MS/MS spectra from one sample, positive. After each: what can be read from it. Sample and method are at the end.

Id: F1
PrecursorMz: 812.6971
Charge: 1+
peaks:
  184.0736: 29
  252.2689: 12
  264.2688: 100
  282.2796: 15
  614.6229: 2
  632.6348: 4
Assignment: Fragments are those of a hexosylceramide. Mass fits HexCer 18:1;O2/24:0, C48H93NO8, as [M+H]+. Double-bond positions are not determined. It comes off at 24.5 min.
Peaks:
- 252.2689 C17H34N+
- 264.2688 C18H34N+
- 282.2796 C18H36NO+
- 632.6348 C42H82NO2+ (C6H12O6 lost)

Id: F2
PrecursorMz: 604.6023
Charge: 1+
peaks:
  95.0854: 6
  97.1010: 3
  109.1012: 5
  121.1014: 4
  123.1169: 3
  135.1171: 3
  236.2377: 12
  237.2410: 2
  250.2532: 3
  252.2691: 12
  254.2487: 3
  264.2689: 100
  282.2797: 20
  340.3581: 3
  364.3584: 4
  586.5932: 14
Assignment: Head-group and chain ions give ceramide: Cer 18:1;O2/22:0, C40H79NO3, [M+H-H2O]+. Double-bond positions are not determined. It comes off at 23.6 min.
Peaks:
- 95.0854 C7H11+
- 109.1012 C8H13+
- 236.2377 C16H30N+
- 252.2691 C17H34N+
- 264.2689 C18H34N+
- 282.2797 C18H36NO+
- 586.5932 C40H76NO+ (H2O lost)

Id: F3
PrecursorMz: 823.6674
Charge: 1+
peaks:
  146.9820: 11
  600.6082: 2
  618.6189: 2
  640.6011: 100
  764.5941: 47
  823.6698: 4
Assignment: C46H93N2NaO6P+; most likely C46H93N2O6P as [M+Na]+. No structure assigned. Class: Sphingolipids. (p = 0.92). It comes off at 23.6 min.
Peaks:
- 146.9820 C2H5NaO4P+
- 764.5941 C43H84NNaO6P+ (C3H9N lost)
- 823.6698 precursor

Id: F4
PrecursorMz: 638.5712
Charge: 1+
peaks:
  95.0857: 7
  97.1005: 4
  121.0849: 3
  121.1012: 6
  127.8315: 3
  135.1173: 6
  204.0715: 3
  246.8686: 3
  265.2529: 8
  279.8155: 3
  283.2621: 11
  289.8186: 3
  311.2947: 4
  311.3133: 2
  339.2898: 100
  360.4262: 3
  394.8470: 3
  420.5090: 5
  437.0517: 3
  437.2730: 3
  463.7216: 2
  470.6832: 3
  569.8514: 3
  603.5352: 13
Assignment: Lipid: DG 18:1_18:1 (C39H72O5, [M+NH4]+). Chain lengths come from the fragments; sn-positions and double-bond positions are open. It comes off at 23.4 min.
Peaks:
- 95.0857 C7H11+
- 97.1005 C7H13+
- 121.1012 C9H13+
- 135.1173 C10H15+
- 265.2529 C18H33O+
- 311.2947 C20H39O2+
- 339.2898 C21H39O3+
- 603.5352 C39H71O4+ (H2O + NH3 lost)

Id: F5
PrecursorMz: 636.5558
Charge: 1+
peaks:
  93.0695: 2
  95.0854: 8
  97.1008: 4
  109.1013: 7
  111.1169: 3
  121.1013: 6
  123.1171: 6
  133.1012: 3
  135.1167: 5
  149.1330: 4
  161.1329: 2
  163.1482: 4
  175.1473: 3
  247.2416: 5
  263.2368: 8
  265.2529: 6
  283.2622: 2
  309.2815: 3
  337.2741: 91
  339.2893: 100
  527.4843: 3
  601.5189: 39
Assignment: Fragments are those of a diacylglycerol. Mass fits DG 18:1_18:2, C39H70O5, as [M+NH4]+. It comes off at 22.5 min.
Peaks:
- 95.0854 C7H11+
- 97.1008 C7H13+
- 109.1013 C8H13+
- 121.1013 C9H13+
- 123.1171 C9H15+
- 135.1167 C10H15+
- 149.1330 C11H17+
- 247.2416 C18H31+
- 263.2368 C18H31O+
- 265.2529 C18H33O+
- 337.2741 C21H37O3+
- 339.2893 C21H39O3+
- 601.5189 C39H69O4+ (H2O + NH3 lost)

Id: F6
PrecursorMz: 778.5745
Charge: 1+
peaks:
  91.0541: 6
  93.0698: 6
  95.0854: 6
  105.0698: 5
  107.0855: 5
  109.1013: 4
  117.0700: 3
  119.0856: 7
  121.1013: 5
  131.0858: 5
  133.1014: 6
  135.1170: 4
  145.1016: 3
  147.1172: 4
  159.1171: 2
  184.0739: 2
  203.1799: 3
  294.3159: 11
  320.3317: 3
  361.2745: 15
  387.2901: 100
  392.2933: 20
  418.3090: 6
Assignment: Composition C45H81NO7P+; not identified further. Class: Glycerophospholipids. (p = 1.00). It comes off at 22.0 min.
Peaks:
- 91.0541 C7H7+
- 93.0698 C7H9+
- 95.0854 C7H11+
- 105.0698 C8H9+
- 107.0855 C8H11+
- 119.0856 C9H11+
- 121.1013 C9H13+
- 131.0858 C10H11+
- 133.1014 C10H13+
- 294.3159 C20H40N+
- 361.2745 C23H37O3+
- 387.2901 C25H39O3+
- 392.2933 C20H43NO4P+
- 418.3090 C22H45NO4P+

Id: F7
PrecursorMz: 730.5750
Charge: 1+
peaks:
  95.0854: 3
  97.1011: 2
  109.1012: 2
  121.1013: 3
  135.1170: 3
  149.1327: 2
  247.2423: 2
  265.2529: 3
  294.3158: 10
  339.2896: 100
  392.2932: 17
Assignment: Composition C41H81NO7P+; not identified further. Class: Glycerophospholipids. (p = 1.00). It comes off at 23.0 min.
Peaks:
- 294.3158 C20H40N+
- 339.2896 C21H39O3+
- 392.2932 C20H43NO4P+

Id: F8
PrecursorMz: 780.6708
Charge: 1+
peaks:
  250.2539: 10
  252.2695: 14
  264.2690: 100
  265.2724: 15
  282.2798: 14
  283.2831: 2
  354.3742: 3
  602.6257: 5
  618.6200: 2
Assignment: C47H90NO7+; most likely C47H91NO8 as [M+H-H2O]+. No structure assigned. Class: Sphingolipids. (p = 0.99). It comes off at 24.0 min.
Peaks:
- 250.2539 C17H32N+
- 252.2695 C17H34N+
- 264.2690 C18H34N+
- 282.2798 C18H36NO+
- 602.6257 C41H80NO+ (C6H10O6 lost)

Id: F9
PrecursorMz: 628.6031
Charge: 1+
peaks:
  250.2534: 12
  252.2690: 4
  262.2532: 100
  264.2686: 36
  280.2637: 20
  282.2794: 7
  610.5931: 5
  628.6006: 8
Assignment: ceramide; Cer 42:3;O2; C42H79NO3; [M+H-H2O]+. It comes off at 23.7 min.
Peaks:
- 250.2534 C17H32N+
- 262.2532 C18H32N+
- 264.2686 C18H34N+
- 280.2637 C18H34NO+
- 282.2794 C18H36NO+
- 610.5931 C42H76NO+ (H2O lost)
- 628.6006 precursor

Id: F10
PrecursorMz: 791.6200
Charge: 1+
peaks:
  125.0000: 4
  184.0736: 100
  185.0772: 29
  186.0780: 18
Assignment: Unknown. It comes off at 22.2 min.

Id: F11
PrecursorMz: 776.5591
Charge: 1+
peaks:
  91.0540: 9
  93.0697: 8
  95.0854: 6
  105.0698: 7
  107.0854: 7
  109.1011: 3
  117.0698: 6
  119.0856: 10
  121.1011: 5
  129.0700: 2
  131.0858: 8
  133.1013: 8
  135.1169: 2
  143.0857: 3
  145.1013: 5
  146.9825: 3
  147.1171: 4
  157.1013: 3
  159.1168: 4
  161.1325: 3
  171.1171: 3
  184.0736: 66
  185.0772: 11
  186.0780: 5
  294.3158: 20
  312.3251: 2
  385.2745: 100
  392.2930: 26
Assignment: Composition C45H79NO7P+; not identified further. Class: Glycerophospholipids. (p = 1.00). It comes off at 21.7 min.
Peaks:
- 91.0540 C7H7+
- 93.0697 C7H9+
- 95.0854 C7H11+
- 105.0698 C8H9+
- 107.0854 C8H11+
- 117.0698 C9H9+
- 119.0856 C9H11+
- 121.1011 C9H13+
- 131.0858 C10H11+
- 133.1013 C10H13+
- 145.1013 C11H13+
- 159.1168 C12H15+
- 184.0736 C5H15NO4P+
- 294.3158 C20H40N+
- 385.2745 C25H37O3+
- 392.2930 C20H43NO4P+

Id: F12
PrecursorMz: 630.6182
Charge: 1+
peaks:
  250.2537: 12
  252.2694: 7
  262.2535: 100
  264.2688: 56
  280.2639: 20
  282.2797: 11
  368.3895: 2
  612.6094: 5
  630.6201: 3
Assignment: ceramide; Cer 42:2;O2; C42H81NO3; [M+H-H2O]+. It comes off at 24.6 min.
Peaks:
- 250.2537 C17H32N+
- 252.2694 C17H34N+
- 262.2535 C18H32N+
- 264.2688 C18H34N+
- 280.2639 C18H34NO+
- 282.2797 C18H36NO+
- 612.6094 C42H78NO+ (H2O lost)
- 630.6201 precursor

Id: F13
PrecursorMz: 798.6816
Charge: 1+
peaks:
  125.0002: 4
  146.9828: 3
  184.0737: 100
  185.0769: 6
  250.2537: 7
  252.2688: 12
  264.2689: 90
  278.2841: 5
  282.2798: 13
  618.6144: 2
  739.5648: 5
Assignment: HexCer 18:1;O2/23:0, C47H91NO8, [M+H]+; hexosylceramide by its class-specific fragments. It comes off at 24.0 min.
Peaks:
- 250.2537 C17H32N+
- 252.2688 C17H34N+
- 264.2689 C18H34N+
- 278.2841 C19H36N+
- 282.2798 C18H36NO+

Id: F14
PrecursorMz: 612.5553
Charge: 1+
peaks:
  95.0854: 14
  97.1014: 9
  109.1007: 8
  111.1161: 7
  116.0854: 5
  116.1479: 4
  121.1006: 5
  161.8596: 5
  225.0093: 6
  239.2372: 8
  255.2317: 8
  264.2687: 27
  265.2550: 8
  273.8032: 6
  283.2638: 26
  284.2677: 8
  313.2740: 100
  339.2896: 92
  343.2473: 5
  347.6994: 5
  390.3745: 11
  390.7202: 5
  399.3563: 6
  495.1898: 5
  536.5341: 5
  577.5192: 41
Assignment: Composition C37H74NO5+; not identified further. Class: Glycerolipids. (p = 1.00). It comes off at 23.4 min.
Peaks:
- 95.0854 C7H11+
- 97.1014 C7H13+
- 109.1007 C8H13+
- 111.1161 C8H15+
- 121.1006 C9H13+
- 239.2372 C16H31O+
- 255.2317 C16H31O2+
- 264.2687 C18H34N+
- 283.2638 C18H35O2+
- 313.2740 C19H37O3+
- 339.2896 C21H39O3+
- 343.2473 C19H35O5+
- 577.5192 C37H69O4+ (H2O + NH3 lost)

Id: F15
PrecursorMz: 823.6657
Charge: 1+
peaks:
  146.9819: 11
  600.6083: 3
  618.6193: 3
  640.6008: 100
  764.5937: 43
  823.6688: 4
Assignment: C46H93N2NaO6P+; most likely C46H93N2O6P as [M+Na]+. No structure assigned. Class: Sphingolipids. (p = 0.92). It comes off at 24.0 min.
Peaks:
- 146.9819 C2H5NaO4P+
- 764.5937 C43H84NNaO6P+ (C3H9N lost)
- 823.6688 precursor

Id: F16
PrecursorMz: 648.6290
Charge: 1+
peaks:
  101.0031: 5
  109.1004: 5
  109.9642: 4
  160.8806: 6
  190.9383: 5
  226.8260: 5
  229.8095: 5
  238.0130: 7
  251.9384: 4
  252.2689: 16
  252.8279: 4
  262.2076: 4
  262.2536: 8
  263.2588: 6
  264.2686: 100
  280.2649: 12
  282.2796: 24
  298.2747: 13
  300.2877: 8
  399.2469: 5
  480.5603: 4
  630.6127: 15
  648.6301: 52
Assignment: Level 3: Cer 18:1;O2/24:1 | C42H81NO3 | [M+H]+. It comes off at 24.5 min.
Peaks:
- 109.1004 C8H13+
- 252.2689 C17H34N+
- 262.2536 C18H32N+
- 264.2686 C18H34N+
- 280.2649 C18H34NO+
- 282.2796 C18H36NO+
- 298.2747 C18H36NO2+
- 648.6301 precursor

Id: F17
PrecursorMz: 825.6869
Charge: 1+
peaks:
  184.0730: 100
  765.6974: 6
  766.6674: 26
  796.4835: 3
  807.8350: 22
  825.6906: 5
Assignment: Level 4: C48H94N2O6P+. It comes off at 22.8 min.
Peaks:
- 184.0730 C5H15NO4P+
- 825.6906 precursor

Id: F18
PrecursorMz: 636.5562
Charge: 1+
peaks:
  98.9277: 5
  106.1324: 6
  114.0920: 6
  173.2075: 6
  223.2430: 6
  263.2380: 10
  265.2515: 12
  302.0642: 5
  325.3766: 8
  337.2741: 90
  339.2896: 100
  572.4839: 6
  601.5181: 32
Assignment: Fragments are those of a diacylglycerol. Mass fits DG 18:1_18:2, C39H70O5, as [M+NH4]+. It comes off at 22.6 min.
Peaks:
- 114.0920 C6H12NO+
- 223.2430 C16H31+
- 263.2380 C18H31O+
- 337.2741 C21H37O3+
- 339.2896 C21H39O3+
- 601.5181 C39H69O4+ (H2O + NH3 lost)

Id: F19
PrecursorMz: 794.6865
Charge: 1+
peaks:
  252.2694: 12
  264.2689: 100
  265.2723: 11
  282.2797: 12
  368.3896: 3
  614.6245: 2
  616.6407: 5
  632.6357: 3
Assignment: C48H92NO7+; most likely C48H93NO8 as [M+H-H2O]+. No structure assigned. Class: Sphingolipids. (p = 0.99). It comes off at 24.4 min.
Peaks:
- 252.2694 C17H34N+
- 264.2689 C18H34N+
- 282.2797 C18H36NO+
- 616.6407 C42H82NO+ (C6H10O6 lost)

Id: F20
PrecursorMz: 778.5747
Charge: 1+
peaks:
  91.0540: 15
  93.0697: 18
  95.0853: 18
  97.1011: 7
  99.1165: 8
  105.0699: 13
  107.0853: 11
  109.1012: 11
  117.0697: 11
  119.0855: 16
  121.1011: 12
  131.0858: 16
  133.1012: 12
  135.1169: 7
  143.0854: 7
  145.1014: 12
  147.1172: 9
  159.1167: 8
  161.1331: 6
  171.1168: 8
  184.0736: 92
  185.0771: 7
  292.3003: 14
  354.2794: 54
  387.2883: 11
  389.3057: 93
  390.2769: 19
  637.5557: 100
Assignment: Composition C45H81NO7P+; not identified further. Class: Glycerophospholipids. (p = 1.00). It comes off at 21.8 min.
Peaks:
- 91.0540 C7H7+
- 93.0697 C7H9+
- 95.0853 C7H11+
- 97.1011 C7H13+
- 99.1165 C7H15+
- 105.0699 C8H9+
- 107.0853 C8H11+
- 109.1012 C8H13+
- 117.0697 C9H9+
- 119.0855 C9H11+
- 121.1011 C9H13+
- 131.0858 C10H11+
- 133.1012 C10H13+
- 135.1169 C10H15+
- 143.0854 C11H11+
- 145.1014 C11H13+
- 147.1172 C11H15+
- 159.1167 C12H15+
- 161.1331 C12H17+
- 171.1168 C13H15+
- 184.0736 C5H15NO4P+
- 292.3003 C20H38N+
- 354.2794 C24H36NO+
- 387.2883 C25H39O3+
- 389.3057 C25H41O3+
- 390.2769 C20H41NO4P+
- 637.5557 C43H73O3+ (C2H8NO4P lost)

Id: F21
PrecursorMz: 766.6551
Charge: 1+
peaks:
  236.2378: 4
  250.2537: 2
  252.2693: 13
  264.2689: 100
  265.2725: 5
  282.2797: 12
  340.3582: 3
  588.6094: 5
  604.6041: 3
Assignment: C46H88NO7+; most likely C46H89NO8 as [M+H-H2O]+. No structure assigned. Class: Sphingolipids. (p = 0.99). It comes off at 23.6 min.
Peaks:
- 252.2693 C17H34N+
- 264.2689 C18H34N+
- 282.2797 C18H36NO+
- 588.6094 C40H78NO+ (C6H10O6 lost)

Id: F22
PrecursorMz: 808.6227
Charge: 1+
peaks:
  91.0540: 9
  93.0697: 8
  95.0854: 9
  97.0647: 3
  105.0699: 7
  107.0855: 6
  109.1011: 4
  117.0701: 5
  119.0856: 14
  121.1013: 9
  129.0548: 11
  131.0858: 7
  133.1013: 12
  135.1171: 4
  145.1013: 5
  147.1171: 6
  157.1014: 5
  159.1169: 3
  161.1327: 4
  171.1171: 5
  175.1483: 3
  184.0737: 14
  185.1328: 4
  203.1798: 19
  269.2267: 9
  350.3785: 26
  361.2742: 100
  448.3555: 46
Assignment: Composition C47H87NO7P+; not identified further. Class: Glycerophospholipids. (p = 0.99). It comes off at 24.1 min.
Peaks:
- 91.0540 C7H7+
- 93.0697 C7H9+
- 95.0854 C7H11+
- 105.0699 C8H9+
- 107.0855 C8H11+
- 109.1011 C8H13+
- 117.0701 C9H9+
- 119.0856 C9H11+
- 121.1013 C9H13+
- 129.0548 C6H9O3+
- 131.0858 C10H11+
- 133.1013 C10H13+
- 135.1171 C10H15+
- 145.1013 C11H13+
- 147.1171 C11H15+
- 157.1014 C12H13+
- 171.1171 C13H15+
- 184.0737 C5H15NO4P+
- 203.1798 C15H23+
- 269.2267 C20H29+
- 350.3785 C24H48N+
- 361.2742 C23H37O3+
- 448.3555 C24H51NO4P+

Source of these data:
Source: Homo sapiens
Acquired on: LTQ Velos ETD
Preparation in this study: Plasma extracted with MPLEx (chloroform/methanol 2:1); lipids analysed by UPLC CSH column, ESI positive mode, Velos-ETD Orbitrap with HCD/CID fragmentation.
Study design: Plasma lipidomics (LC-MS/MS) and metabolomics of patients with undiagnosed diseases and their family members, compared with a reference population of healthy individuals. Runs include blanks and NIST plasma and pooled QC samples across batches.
Method: LC-MS/MS lipidomics, positive mode
Material: blood plasma
Clinical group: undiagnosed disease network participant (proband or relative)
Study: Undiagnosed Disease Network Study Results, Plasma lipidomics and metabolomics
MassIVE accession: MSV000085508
